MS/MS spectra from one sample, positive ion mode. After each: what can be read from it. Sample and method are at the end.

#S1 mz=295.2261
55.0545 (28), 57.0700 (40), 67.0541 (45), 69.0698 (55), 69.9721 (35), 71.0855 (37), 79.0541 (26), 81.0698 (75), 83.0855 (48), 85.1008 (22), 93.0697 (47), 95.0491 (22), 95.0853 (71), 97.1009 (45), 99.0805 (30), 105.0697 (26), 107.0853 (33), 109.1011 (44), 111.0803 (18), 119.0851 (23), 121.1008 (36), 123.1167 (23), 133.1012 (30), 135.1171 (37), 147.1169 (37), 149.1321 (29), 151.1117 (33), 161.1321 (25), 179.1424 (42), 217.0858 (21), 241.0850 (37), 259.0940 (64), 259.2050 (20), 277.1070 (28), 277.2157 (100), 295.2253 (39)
[M+H]+ of C18H30O3. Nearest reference: FA 18:3;O; the fit is partial. (fatty acid). Observed at 12 s.
Peak assignments: 295.2253 precursor; 277.2157 C18H29O2+ (H2O lost); 179.1424 C12H19O+; 161.1321 C12H17+; 151.1117 C10H15O+; 149.1321 C11H17+; 147.1169 C11H15+; 135.1171 C10H15+; 133.1012 C10H13+; 123.1167 C9H15+; 121.1008 C9H13+; 119.0851 C9H11+; 109.1011 C8H13+; 107.0853 C8H11+; 105.0697 C8H9+; 99.0805 C6H11O+; 97.1009 C7H13+; 95.0853 C7H11+; 95.0491 C6H7O+; 93.0697 C7H9+; 85.1008 C6H13+; 83.0855 C6H11+; 81.0698 C6H9+; 79.0541 C6H7+; 71.0855 C5H11+; 69.0698 C5H9+; 67.0541 C5H7+; 57.0700 C4H9+; 55.0545 C4H7+

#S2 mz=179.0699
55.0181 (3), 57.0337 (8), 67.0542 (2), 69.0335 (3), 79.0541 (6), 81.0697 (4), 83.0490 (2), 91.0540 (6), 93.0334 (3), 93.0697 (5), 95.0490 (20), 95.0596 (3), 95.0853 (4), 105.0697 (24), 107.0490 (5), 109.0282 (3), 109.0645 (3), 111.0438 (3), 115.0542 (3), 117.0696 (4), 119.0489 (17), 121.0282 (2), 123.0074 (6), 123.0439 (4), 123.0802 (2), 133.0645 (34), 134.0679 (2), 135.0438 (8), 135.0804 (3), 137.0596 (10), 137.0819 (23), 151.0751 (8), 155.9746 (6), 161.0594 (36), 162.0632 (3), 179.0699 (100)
Ion C10H11O3+, likely [M+H]+ of C10H10O3; structure open. Estimated probability 0.87. Observed at 13 s.
Peak assignments: 179.0699 precursor; 161.0594 C10H9O2+ (H2O lost); 151.0751 C9H11O2+ (CO lost); 137.0596 C8H9O2+ (C2H2O lost); 135.0804 C9H11O+ (CO2 lost); 135.0438 C8H7O2+ (C2H4O lost); 133.0645 C9H9O+ (CH2O2 lost); 123.0802 C8H11O+ (C2O2 lost); 123.0439 C7H7O2+ (C3H4O lost); 121.0282 C7H5O2+ (C3H6O lost); 119.0489 C8H7O+ (C2H4O2 lost); 117.0696 C9H9+ (CH2O3 lost); 115.0542 C9H7+ (CH2O2 + H2O lost); 111.0438 C6H7O2+ (C4H4O lost); 109.0645 C7H9O+ (C3H2O2 lost); 109.0282 C6H5O2+ (C4H6O lost); 107.0490 C7H7O+ (C3H4O2 lost); 105.0697 C8H9+ (C2H2O3 lost); 95.0853 C7H11+ (C3O3 lost); 95.0490 C6H7O+ (C4H4O2 lost); 93.0697 C7H9+ (C3H2O3 lost); 93.0334 C6H5O+ (C4H6O2 lost); 91.0540 C7H7+ (C3H4O3 lost); 83.0490 C5H7O+ (C5H4O2 lost); 81.0697 C6H9+ (C4H2O3 lost); 79.0541 C6H7+; 69.0335 C4H5O+; 67.0542 C5H7+; 57.0337 C3H5O+; 55.0181 C3H3O+

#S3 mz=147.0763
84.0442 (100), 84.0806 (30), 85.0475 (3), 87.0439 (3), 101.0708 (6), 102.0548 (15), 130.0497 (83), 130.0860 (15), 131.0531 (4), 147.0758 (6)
[M+H]+, C5H10N2O3, O=C(O)C(N)CCC(=N)O, Glutamine [level 2]. Compound class: Organic acids and derivatives / Carboxylic acids and derivatives. Observed at 15 s.
Peak assignments: 147.0758 precursor; 130.0497 C5H8NO3+ (NH3 lost); 102.0548 C4H8NO2+ (CH3NO lost); 101.0708 C4H9N2O+ (CH2O2 lost); 84.0442 C4H6NO+ (CH5NO2 lost)

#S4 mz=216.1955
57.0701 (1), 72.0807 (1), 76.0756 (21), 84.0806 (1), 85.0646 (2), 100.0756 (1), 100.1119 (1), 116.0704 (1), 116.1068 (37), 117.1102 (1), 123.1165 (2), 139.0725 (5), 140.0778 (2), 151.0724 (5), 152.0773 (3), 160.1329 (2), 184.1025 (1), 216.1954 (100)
Ion C12H26NO2+, likely [M+H]+ of C12H25NO2; structure open. Estimated probability 0.97. Observed at 17 s.
Peak assignments: 216.1954 precursor; 160.1329 C8H18NO2+ (C4H8 lost); 123.1165 C9H15+ (C3H11NO2 lost); 116.1068 C6H14NO+; 85.0646 C5H9O+; 76.0756 C3H10NO+
Candidates for C12H25NO2 [M+H]+, with the chance of each: 1-(2-hydroxypropyl)-2,2,6,6-tetramethylpiperidin-4-ol, CC(O)CN1C(C)(C)CC(O)CC1(C)C 0.30; 1-(3-hydroxypropyl)-2,2,6,6-tetramethylpiperidin-4-ol, CC1(C)CC(O)CC(C)(C)N1CCCO (in silico) 0.08; 1-(2-methoxyethyl)-2,2,6,6-tetramethylpiperidin-4-ol, COCCN1C(C)(C)CC(O)CC1(C)C 0.04; something else 0.58

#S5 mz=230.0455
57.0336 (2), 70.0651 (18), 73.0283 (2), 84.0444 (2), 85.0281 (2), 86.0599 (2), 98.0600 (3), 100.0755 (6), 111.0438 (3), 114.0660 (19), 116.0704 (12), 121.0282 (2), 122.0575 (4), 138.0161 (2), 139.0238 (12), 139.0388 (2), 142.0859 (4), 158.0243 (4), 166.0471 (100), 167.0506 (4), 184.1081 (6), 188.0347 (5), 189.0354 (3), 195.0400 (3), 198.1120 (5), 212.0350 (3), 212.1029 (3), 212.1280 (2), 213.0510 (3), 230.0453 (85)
Ion C7H13NNaO4S+, likely [M+Na]+ of C7H13NO4S; structure open. Likely class: Carboxylic acids and derivatives. Estimated probability 0.95. Observed at 17 s.
Peak assignments: 230.0453 precursor; 188.0347 C5H11NNaO3S+ (C2H2O lost); 166.0471 C6H9NNaO3+ (CH4OS lost); 116.0704 C5H10NO2+; 100.0755 C5H10NO+; 70.0651 C4H8N+
Candidates for C7H13NO4S [M+Na]+, with the chance of each: N-Acetylmethionine sulfoxide, CC(=O)NC(CCS(C)=O)C(=O)O 0.29; something else 0.71

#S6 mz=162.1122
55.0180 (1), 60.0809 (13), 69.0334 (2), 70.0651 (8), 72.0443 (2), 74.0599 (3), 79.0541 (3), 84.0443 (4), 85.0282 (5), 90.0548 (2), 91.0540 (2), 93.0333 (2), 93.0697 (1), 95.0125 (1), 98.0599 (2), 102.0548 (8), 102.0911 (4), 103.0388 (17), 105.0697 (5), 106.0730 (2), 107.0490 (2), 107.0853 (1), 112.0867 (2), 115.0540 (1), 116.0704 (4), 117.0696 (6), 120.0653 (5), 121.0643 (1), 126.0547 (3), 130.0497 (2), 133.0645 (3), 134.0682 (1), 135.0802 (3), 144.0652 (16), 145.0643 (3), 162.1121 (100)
The ion is C7H16NO3+. Estimated probability 0.97. Observed at 17 s.
Peak assignments: 162.1121 precursor; 120.0653 C4H10NO3+ (C3H6 lost); 116.0704 C5H10NO2+ (C2H6O lost); 103.0388 C4H7O3+ (C3H9N lost); 102.0911 C5H12NO+ (C2H4O2 lost); 102.0548 C4H8NO2+ (C3H8O lost); 98.0599 C5H8NO+ (C2H8O2 lost); 91.0540 C7H7+ (H9NO3 lost); 90.0548 C3H8NO2+ (C4H8O lost); 85.0282 C4H5O2+ (C3H11NO lost); 84.0443 C4H6NO+ (C3H10O2 lost); 79.0541 C6H7+ (CH9NO3 lost); 74.0599 C3H8NO+ (C4H8O2 lost); 72.0443 C3H6NO+ (C4H10O2 lost); 70.0651 C4H8N+ (C3H8O3 lost); 69.0334 C4H5O+ (C3H11NO2 lost); 60.0809 C3H10N+; 55.0180 C3H3O+

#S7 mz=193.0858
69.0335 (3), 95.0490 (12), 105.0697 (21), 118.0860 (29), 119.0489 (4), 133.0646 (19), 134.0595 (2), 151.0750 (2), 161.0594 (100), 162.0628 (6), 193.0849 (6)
The ion is C11H13O3+. Estimated probability 1.00. Observed at 18 s.
Peak assignments: 193.0849 precursor; 161.0594 C10H9O2+ (CH4O lost); 133.0646 C9H9O+ (C2H4O2 lost); 105.0697 C8H9+ (C3H4O3 lost); 95.0490 C6H7O+ (C5H6O2 lost)

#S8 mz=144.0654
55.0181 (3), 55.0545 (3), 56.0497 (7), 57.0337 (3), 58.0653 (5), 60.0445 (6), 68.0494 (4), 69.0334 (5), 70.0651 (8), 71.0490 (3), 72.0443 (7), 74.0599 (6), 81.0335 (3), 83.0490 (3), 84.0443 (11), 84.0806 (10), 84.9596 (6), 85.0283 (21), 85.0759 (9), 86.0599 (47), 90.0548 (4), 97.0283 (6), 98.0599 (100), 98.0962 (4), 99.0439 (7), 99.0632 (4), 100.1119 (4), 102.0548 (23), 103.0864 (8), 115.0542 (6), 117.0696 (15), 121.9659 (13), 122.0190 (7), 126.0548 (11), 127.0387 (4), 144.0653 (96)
The ion is C6H10NO3+. Estimated probability 0.99. Observed at 19 s.
Peak assignments: 144.0653 precursor; 126.0548 C6H8NO2+ (H2O lost); 102.0548 C4H8NO2+ (C2H2O lost); 99.0439 C5H7O2+ (CH3NO lost); 98.0599 C5H8NO+ (CH2O2 lost); 97.0283 C5H5O2+ (CH5NO lost); 90.0548 C3H8NO2+ (C3H2O lost); 86.0599 C4H8NO+ (C2H2O2 lost); 85.0283 C4H5O2+ (C2H5NO lost); 84.0443 C4H6NO+ (C2H4O2 lost); 74.0599 C3H8NO+ (C3H2O2 lost); 72.0443 C3H6NO+ (C3H4O2 lost); 70.0651 C4H8N+ (C2H2O3 lost); 69.0334 C4H5O+ (C2H5NO2 lost); 60.0445 C2H6NO+ (C4H4O2 lost); 58.0653 C3H8N+ (C3H2O3 lost); 56.0497 C3H6N+ (C3H4O3 lost)

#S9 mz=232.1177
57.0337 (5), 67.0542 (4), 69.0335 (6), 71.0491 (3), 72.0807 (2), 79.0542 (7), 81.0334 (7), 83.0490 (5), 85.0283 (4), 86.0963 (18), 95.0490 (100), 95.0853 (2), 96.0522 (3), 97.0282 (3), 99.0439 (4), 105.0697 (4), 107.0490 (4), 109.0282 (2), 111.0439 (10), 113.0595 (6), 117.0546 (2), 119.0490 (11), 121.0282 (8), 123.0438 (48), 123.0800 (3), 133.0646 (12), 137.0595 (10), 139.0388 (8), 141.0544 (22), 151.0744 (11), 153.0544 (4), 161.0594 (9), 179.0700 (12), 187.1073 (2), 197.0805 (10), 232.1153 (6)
Ion C10H18NO5+, likely [M+NH4]+ of C10H14O5; structure open. Estimated probability 0.97. Observed at 22 s.
Peak assignments: 232.1153 precursor; 197.0805 C10H13O4+ (H2O + NH3 lost); 179.0700 C10H11O3+ (2 H2O + NH3 lost); 161.0594 C10H9O2+ (H9NO3 lost); 153.0544 C8H9O3+ (C2H9NO2 lost); 151.0744 C9H11O2+ (CH7NO3 lost); 141.0544 C7H9O3+ (C3H9NO2 lost); 139.0388 C7H7O3+ (C3H11NO2 lost); 137.0595 C8H9O2+ (C2H9NO3 lost); 133.0646 C9H9O+ (CH9NO4 lost); 123.0438 C7H7O2+; 121.0282 C7H5O2+; 119.0490 C8H7O+; 113.0595 C6H9O2+; 111.0439 C6H7O2+; 105.0697 C8H9+; 99.0439 C5H7O2+; 95.0490 C6H7O+; 85.0283 C4H5O2+; 83.0490 C5H7O+; 81.0334 C5H5O+; 79.0542 C6H7+; 69.0335 C4H5O+; 67.0542 C5H7+; 57.0337 C3H5O+

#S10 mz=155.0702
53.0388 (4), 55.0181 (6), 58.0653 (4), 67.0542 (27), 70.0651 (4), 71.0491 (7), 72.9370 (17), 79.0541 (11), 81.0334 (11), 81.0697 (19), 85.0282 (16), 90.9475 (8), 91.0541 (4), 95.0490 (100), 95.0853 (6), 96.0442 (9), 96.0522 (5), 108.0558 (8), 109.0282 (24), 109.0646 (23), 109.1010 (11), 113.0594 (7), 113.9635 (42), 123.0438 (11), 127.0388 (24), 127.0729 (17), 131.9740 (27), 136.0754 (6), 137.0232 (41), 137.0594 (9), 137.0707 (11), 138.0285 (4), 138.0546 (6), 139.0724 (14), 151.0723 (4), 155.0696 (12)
The ion is C8H11O3+. Estimated probability 0.99. Observed at 23 s.
Peak assignments: 155.0696 precursor; 137.0594 C8H9O2+ (H2O lost); 127.0388 C6H7O3+ (C2H4 lost); 123.0438 C7H7O2+ (CH4O lost); 113.0594 C6H9O2+ (C2H2O lost); 109.0646 C7H9O+ (CH2O2 lost); 109.0282 C6H5O2+ (C2H6O lost); 95.0490 C6H7O+ (C2H4O2 lost); 91.0541 C7H7+ (CH2O2 + H2O lost); 85.0282 C4H5O2+ (C4H6O lost); 81.0697 C6H9+ (C2H2O3 lost); 81.0334 C5H5O+ (C3H6O2 lost); 79.0541 C6H7+ (C2H4O3 lost); 71.0491 C4H7O+ (C4H4O2 lost); 67.0542 C5H7+ (C3H4O3 lost); 55.0181 C3H3O+; 53.0388 C4H5+

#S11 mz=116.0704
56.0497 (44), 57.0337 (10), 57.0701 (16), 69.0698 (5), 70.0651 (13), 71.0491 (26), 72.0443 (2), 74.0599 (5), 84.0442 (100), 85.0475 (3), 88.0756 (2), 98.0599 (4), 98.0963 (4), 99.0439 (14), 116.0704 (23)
The ion is C5H10NO2+. Estimated probability 1.00. Observed at 24 s.
Peak assignments: 116.0704 precursor; 99.0439 C5H7O2+ (NH3 lost); 84.0442 C4H6NO+ (CH4O lost); 74.0599 C3H8NO+ (C2H2O lost); 71.0491 C4H7O+ (CH3NO lost); 70.0651 C4H8N+ (CH2O2 lost); 57.0701 C4H9+ (CHNO2 lost); 57.0337 C3H5O+ (C2H5NO lost); 56.0497 C3H6N+ (C2H4O2 lost)

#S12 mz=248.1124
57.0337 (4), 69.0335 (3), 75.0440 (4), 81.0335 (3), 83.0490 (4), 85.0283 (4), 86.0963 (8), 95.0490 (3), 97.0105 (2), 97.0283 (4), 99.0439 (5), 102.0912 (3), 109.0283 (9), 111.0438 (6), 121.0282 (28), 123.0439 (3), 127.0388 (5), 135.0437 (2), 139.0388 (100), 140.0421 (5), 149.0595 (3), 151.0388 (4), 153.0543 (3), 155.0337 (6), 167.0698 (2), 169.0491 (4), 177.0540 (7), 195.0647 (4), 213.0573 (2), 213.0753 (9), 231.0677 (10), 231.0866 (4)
Ion C10H18NO6+, likely [M+NH4]+ of C10H14O6; structure open. Estimated probability 0.98. Observed at 24 s.
Peak assignments: 213.0753 C10H13O5+ (H2O + NH3 lost); 195.0647 C10H11O4+ (2 H2O + NH3 lost); 177.0540 C10H9O3+ (H9NO3 lost); 155.0337 C7H7O4+ (C3H11NO2 lost); 139.0388 C7H7O3+; 127.0388 C6H7O3+; 121.0282 C7H5O2+; 111.0438 C6H7O2+; 109.0283 C6H5O2+; 99.0439 C5H7O2+; 97.0283 C5H5O2+

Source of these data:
Organism or sample type: Alternaria
Mass spectrometer: Q Exactive
Preparation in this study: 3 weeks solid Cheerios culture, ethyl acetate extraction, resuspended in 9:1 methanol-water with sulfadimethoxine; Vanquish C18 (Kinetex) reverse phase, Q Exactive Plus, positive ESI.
Extract: ethyl acetate
Material: fungal culture extract
Method: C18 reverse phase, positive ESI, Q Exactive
Time: 3 weeks
Title: Chemical and Genetic Fungal Diversity
